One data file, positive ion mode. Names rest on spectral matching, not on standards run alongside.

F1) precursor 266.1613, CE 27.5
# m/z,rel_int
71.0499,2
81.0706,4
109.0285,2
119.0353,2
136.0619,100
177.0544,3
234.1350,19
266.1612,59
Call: C12H20N5O2+; most likely C12H19N5O2 as [M+H]+. No structure assigned. Estimated probability 0.99.
Peaks:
  136.0619 C5H6N5+ (loss of C7H14O2)
  234.1350 C11H16N5O+ (loss of CH4O)
  266.1612 C12H20N5O2+ precursor

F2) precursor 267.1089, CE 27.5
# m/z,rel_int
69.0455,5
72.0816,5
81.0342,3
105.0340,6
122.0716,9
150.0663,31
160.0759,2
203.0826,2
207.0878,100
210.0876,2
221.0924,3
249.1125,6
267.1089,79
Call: C11H15N4O4+; most likely C11H14N4O4 as [M+H]+. No structure assigned. Class: Imidazopyrimidines. Estimated probability 0.95.
Peaks:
  69.0455 C3H5N2+ (loss of C8H10N2O4)
  72.0816 C4H10N+ (loss of C7H5N3O4)
  105.0340 C7H5O+ (loss of C4H10N4O3)
  122.0716 C6H8N3+ (loss of C5H7NO4)
  150.0663 C7H8N3O+ (loss of C4H7NO3)
  207.0878 C9H11N4O2+ (loss of C2H4O2)
  267.1089 C11H15N4O4+ precursor

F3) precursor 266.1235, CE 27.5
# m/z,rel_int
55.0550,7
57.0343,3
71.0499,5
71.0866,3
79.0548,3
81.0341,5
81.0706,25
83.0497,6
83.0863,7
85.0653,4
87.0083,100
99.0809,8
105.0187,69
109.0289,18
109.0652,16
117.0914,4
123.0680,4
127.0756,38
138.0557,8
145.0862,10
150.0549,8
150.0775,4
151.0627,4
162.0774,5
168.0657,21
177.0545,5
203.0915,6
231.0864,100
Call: Composition C10H20NO7+; not identified further. Estimated probability 1.00.
Peaks:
  55.0550 C4H7+
  71.0499 C4H7O+ (loss of C6H13NO6)
  81.0341 C5H5O+ (loss of C5H15NO6)
  81.0706 C6H9+ (loss of C4H11NO7)
  83.0497 C5H7O+ (loss of C5H13NO6)
  83.0863 C6H11+ (loss of C4H9NO7)
  85.0653 C5H9O+ (loss of C5H11NO6)
  87.0083 C3H3O3+ (loss of C7H17NO4)
  99.0809 C6H11O+ (loss of C4H9NO6)
  105.0187 C3H5O4+ (loss of C7H15NO3)
  109.0289 C6H5O2+ (loss of C4H15NO5)
  109.0652 C7H9O+ (loss of C3H11NO6)
  127.0756 C7H11O2+ (loss of C3H9NO5)
  145.0862 C7H13O3+ (loss of C3H7NO4)
  150.0549 C8H8NO2+ (loss of C2H12O5)
  162.0774 C6H12NO4+ (loss of C4H8O3)
  168.0657 C8H10NO3+ (loss of C2H10O4)
  177.0545 C10H9O3+ (loss of H11NO4)
  203.0915 C9H15O5+ (loss of CH5NO2)
  231.0864 C10H15O6+ (loss of H2O + NH3)

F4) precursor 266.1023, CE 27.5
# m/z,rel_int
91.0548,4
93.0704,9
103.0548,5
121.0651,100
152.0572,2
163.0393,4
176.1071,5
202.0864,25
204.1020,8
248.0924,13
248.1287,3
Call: C13H16NO5+; most likely C13H15NO5 as [M+H]+. No structure assigned. Estimated probability 0.90.
Peaks:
  91.0548 C7H7+ (loss of C6H9NO5)
  93.0704 C7H9+ (loss of C6H7NO5)
  103.0548 C8H7+ (loss of C5H9NO5)
  121.0651 C8H9O+ (loss of C5H7NO4)
  176.1071 C11H14NO+ (loss of C2H2O4)
  202.0864 C12H12NO2+ (loss of CH2O2 + H2O)
  204.1020 C12H14NO2+ (loss of CH2O3)
  248.0924 C13H14NO4+ (loss of H2O)
Possible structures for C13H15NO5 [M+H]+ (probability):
  0.07 O=C(O)CCC(=O)C(=O)NCCc1ccc(O)cc1 (in silico)
  0.03 O=C(CCC(=O)C(=O)O)NCCc1ccc(O)cc1 (in silico)
  0.90 not listed

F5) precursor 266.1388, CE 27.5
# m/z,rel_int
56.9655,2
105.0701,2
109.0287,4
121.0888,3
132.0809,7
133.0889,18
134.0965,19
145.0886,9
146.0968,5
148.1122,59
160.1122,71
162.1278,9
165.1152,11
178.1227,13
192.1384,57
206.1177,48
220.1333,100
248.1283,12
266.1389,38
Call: [M+H]+ of C14H19NO4; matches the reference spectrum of COCC(=O)N(c1c(C)cccc1C)C(C)C(=O)O. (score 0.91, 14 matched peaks).
Peaks:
  134.0965 C9H12N+ (loss of C5H8O4)
  146.0968 C10H12N+ (loss of C4H8O4)
  148.1122 C10H14N+ (loss of C4H6O4)
  160.1122 C11H14N+ (loss of C3H6O4)
  162.1278 C11H16N+ (loss of C3H4O4)
  165.1152 C10H15NO+•
  178.1227 C11H16NO+ (loss of C3H4O3)
  192.1384 C12H18NO+ (loss of C2H2O3)
  206.1177 C12H16NO2+ (loss of C2H4O2)
  220.1333 C13H18NO2+ (loss of CH2O2)
  248.1283 C14H18NO3+ (loss of H2O)
  266.1389 C14H20NO4+ precursor

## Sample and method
Organism listed for the study: Coffea arabica
Mass spectrometer: Q Exactive
Project: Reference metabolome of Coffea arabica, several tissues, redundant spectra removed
